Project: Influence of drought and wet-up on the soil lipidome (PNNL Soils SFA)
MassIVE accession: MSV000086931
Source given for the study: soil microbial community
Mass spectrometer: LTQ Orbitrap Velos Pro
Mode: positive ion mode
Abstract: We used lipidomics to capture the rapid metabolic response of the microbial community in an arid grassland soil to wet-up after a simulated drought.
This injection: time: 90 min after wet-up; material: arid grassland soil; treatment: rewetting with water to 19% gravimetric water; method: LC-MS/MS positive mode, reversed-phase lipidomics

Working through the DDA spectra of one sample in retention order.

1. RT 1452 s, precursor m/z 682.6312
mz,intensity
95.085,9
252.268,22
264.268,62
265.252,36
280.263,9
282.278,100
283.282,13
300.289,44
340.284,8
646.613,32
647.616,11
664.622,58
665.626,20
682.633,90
Assigned ions: 664.622 C42H82NO4+, 300.289 C18H38NO2+, 282.278 C18H36NO+, 264.268 C18H34N+. The ion is C42H84NO5+. Class: Sphingolipids. (p = 1.00)

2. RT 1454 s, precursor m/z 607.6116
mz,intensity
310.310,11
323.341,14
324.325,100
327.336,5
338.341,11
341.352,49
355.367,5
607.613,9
Assigned ions: 341.352 C21H45N2O+, 324.325 C21H42NO+. Ion C39H79N2O2+, likely [M+H]+ of C39H78N2O2; structure open. (p = 0.98).
Possible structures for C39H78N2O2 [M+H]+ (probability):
N-[3-(octadecanoylamino)propyl]octadecanamide, CCCCCCCCCCCCCCCCCC(=O)NCCCNC(=O)CCCCCCCCCCCCCCCCC (13%)
something else (87%)

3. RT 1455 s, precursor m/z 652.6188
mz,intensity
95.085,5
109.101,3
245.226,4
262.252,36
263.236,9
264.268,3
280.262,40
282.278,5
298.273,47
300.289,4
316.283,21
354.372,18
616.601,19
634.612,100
Fragment formulas: 634.612 C41H80NO3+, 298.273 C18H36NO2+, 280.262 C18H34NO+. The ion is C41H82NO4+. (p = 1.00)

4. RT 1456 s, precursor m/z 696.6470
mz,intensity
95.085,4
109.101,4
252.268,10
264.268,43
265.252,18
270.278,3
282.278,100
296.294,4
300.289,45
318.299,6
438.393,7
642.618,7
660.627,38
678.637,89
Fragments: 678.637 C43H84NO4+, 300.289 C18H38NO2+, 282.278 C18H36NO+, 264.268 C18H34N+. Ion C43H86NO5+, likely [M+H]+ of C43H85NO5; structure open. (p = 0.99)

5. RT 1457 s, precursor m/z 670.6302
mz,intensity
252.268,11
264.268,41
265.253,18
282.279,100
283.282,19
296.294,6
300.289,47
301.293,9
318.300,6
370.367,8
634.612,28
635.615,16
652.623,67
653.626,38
Peaks explained: 652.623 C41H82NO4+, 634.612 C41H80NO3+, 300.289 C18H38NO2+, 282.279 C18H36NO+, 264.268 C18H34N+, 252.268 C17H34N+. Ion C41H84NO5+, likely [M+H]+ of C41H83NO5; structure open. (p = 0.97)

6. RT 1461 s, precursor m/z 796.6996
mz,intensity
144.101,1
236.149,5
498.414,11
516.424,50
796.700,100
DGTS 38:0, C48H93NO7, [M+H]+; DGTS or DGTA betaine lipid by its class-specific fragments. Sum composition; the individual chains are not resolved.

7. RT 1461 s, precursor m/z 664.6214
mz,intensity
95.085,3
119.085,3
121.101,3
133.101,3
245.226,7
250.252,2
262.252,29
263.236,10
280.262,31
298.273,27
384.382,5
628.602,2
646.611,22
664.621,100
The ion is C42H82NO4+. (p = 1.00)

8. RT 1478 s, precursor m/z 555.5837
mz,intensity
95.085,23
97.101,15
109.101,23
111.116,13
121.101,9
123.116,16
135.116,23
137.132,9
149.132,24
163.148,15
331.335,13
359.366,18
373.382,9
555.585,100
The ion is C40H75+. (p = 0.93)

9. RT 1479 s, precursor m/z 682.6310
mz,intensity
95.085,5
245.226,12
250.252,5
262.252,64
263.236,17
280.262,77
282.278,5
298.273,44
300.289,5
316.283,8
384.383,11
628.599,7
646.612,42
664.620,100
Main product ions: 664.620 C42H82NO4+, 280.262 C18H34NO+, 262.252 C18H32N+. Ion C42H84NO5+, likely [M+H]+ of C42H83NO5; structure open. (p = 0.99)

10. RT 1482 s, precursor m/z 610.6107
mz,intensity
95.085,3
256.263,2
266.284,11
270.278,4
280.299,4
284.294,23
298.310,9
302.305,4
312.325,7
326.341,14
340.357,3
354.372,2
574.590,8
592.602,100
Ion C39H80NO3+, likely [M+H]+ of C39H79NO3; structure open. (p = 0.98)

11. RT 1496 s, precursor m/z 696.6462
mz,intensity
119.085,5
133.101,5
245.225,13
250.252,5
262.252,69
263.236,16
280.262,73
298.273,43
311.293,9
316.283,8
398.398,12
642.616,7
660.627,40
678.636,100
Ion C43H86NO5+, likely [M+H]+ of C43H85NO5; structure open. (p = 0.99)

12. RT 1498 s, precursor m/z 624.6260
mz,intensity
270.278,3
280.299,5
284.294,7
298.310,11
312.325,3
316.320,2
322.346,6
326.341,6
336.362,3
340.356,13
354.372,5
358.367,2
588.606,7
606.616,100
Fragments: 606.616 C40H80NO2+, 340.356 C22H46NO+, 298.310 C19H40NO+, 284.294 C18H38NO+. Ion C40H82NO3+, likely [M+H]+ of C40H81NO3; structure open. Class: Sphingolipids. (p = 1.00)

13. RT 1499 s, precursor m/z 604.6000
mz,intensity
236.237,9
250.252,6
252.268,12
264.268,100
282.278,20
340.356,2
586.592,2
Head-group and chain ions give ceramide: Cer 18:1;O2/22:0, C40H79NO3, [M+H-H2O]+.

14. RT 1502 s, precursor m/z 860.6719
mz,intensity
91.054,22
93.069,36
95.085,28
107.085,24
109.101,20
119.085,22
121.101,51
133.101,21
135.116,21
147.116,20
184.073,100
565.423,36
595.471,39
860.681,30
triacylglycerol; TG 52:10; C55H86O6; [M+NH4]+. Only the total of carbons and double bonds is known.

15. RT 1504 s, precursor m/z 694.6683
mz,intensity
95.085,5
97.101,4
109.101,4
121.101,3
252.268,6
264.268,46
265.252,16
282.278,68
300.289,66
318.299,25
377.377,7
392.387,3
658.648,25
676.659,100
Ion C44H88NO4+, likely [M+H]+ of C44H87NO4; structure open. (p = 0.99)

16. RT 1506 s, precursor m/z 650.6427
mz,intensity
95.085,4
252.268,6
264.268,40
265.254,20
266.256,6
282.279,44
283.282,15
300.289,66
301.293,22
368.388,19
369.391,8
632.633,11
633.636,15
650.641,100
[M+H]+ of Cer 18:1;O2/24:0, C42H83NO3 (rule-based lipid annotation).

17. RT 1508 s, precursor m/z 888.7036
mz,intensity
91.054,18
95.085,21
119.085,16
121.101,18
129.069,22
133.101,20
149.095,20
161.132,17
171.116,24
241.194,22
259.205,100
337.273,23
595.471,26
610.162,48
Ion C57H94NO6+, likely [M+NH4]+ of C57H90O6; structure open. (p = 0.99)

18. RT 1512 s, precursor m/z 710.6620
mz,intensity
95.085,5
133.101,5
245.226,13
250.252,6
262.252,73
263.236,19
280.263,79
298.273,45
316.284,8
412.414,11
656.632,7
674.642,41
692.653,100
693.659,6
Ion C44H88NO5+, likely [M+H]+ of C44H87NO5; structure open. (p = 0.98)

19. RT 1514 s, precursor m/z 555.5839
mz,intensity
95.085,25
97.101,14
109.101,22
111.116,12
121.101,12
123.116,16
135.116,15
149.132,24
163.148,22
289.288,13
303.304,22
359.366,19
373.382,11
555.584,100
The ion is C40H75+. (p = 0.93)

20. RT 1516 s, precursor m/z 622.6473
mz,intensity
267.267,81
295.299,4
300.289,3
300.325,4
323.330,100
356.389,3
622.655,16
Tentative composition C41H84NO2+. (p = 0.86)

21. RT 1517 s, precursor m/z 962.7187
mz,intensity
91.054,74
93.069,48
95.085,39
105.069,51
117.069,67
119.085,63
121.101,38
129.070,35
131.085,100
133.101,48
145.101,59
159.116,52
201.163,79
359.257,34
TG 60:15, C63H92O6, [M+NH4]+ (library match). Only the total of carbons and double bonds is known.

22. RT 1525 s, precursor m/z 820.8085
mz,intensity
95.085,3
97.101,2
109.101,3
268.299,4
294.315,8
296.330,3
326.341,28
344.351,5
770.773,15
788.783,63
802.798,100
Fragment formulas: 802.798 C53H104NO3+, 788.783 C52H102NO3+, 770.773 C52H100NO2+, 344.351 C21H46NO2+, 326.341 C21H44NO+, 294.315 C20H40N+. Ion C53H106NO4+, likely [M+H]+ of C53H105NO4; structure open. Class: Sphingolipids. (p = 0.97)

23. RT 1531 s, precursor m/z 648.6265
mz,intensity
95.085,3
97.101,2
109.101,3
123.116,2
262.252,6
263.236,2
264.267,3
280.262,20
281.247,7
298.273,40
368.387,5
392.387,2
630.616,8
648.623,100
Tentative: Cer 42:2;O2 (C42H81NO3, [M+H]+). Sum composition; the individual chains are not resolved.

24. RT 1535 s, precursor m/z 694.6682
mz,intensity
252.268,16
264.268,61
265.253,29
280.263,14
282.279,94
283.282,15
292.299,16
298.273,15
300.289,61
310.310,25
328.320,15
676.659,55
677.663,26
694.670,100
The ion is C44H88NO4+. (p = 1.00)

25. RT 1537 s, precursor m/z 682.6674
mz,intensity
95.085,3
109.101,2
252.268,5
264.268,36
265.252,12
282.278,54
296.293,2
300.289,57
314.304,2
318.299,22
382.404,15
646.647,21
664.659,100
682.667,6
Ion C43H88NO4+, likely [M+H]+ of C43H87NO4; structure open. (p = 0.99)

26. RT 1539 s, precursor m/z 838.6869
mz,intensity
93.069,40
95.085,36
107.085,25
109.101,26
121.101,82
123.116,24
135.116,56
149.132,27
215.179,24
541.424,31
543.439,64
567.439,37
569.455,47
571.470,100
triacylglycerol; TG 50:7; C53H88O6; [M+NH4]+.

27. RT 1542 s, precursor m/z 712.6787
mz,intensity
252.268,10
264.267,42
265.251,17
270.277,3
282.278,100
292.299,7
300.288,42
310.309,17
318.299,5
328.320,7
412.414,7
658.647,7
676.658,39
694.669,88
Ion C44H90NO5+, likely [M+H]+ of C44H89NO5; structure open. Class: Sphingolipids. (p = 0.99)

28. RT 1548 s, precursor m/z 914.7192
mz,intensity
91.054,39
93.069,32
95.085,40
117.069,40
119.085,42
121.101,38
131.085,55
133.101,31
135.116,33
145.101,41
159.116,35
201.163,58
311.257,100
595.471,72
[M+NH4]+ of TG 56:11, C59H92O6 (rule-based lipid annotation). Only the total of carbons and double bonds is known.

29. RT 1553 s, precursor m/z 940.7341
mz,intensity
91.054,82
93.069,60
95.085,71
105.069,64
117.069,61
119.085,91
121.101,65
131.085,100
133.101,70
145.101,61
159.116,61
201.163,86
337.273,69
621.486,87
[M+NH4]+ of TG 58:12, C61H94O6; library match, given at the level the spectrum supports.

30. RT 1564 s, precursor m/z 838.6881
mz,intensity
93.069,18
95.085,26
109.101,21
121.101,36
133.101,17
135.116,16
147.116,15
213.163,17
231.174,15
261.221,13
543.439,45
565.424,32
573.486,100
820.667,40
Level 3: TG 50:7 | C53H88O6 | [M+NH4]+.

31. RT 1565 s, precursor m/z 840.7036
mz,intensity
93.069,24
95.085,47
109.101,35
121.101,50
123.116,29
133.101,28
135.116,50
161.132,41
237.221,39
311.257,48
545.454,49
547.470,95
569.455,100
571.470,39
Fragment formulas: 569.455 C37H61O4+, 547.470 C35H63O4+, 135.116 C10H15+, 121.101 C9H13+. [M+NH4]+ of TG 50:6, C53H90O6 (rule-based lipid annotation). Sum composition; the individual chains are not resolved.

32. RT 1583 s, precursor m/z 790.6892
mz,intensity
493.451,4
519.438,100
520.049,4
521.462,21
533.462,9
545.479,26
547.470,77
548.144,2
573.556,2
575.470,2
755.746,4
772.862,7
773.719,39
Fragment formulas: 547.470 C35H63O4+, 519.438 C33H59O4+. The ion is C49H92NO6+. Class: Glycerolipids. (p = 1.00)

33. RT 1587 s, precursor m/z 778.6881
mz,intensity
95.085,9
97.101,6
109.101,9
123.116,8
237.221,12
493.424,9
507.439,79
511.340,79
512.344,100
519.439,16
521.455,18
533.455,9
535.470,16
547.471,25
Fragment formulas: 547.471 C35H63O4+, 535.470 C34H63O4+, 521.455 C33H61O4+, 507.439 C32H59O4+. [M+NH4]+ of TG 45:2, C48H88O6 (rule-based lipid annotation).
